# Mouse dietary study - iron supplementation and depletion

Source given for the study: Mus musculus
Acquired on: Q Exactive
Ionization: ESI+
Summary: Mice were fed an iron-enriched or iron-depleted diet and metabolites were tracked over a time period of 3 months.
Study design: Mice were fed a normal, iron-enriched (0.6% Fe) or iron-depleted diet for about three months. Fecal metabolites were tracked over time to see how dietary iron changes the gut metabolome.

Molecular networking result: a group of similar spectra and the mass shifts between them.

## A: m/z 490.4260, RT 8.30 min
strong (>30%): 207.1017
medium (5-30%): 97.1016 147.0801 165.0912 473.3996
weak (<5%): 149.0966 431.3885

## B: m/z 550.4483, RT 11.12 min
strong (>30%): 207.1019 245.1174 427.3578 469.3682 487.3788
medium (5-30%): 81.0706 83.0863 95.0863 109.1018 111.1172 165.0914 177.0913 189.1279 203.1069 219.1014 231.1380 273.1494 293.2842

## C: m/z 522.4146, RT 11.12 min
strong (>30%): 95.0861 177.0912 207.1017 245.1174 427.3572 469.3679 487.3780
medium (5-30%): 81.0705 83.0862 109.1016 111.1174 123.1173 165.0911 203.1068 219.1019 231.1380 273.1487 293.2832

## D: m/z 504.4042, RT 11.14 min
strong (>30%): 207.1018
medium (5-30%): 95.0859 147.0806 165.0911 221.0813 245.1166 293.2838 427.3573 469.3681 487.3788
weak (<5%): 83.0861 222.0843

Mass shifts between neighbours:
D = A +O -H2 (13.9782)
C = D +H2O (18.0103)
B = C +C2H4 (28.0338)

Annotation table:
A: Fragments: 207.1017 C12H15O3+, 165.0912 C10H13O2+. Level 3: C31H52O3 | [M+NH4]+ | alpha-TOCHOPHERYL ACETATE or isomer | CC(=O)Oc1c(C)c(C)c2c(c1C)CCC(C)(CCCC(C)CCCC(C)CCCC(C)C)O2 Chain, branch and double-bond positions are not determined.
D: Tentative composition C31H54NO4+.
C: C31H56NO5+; most likely C31H52O5 as [M+NH4]+. No structure assigned. Confidence 0.98.
B: C33H60NO5+; most likely C33H56O5 as [M+NH4]+. No structure assigned.
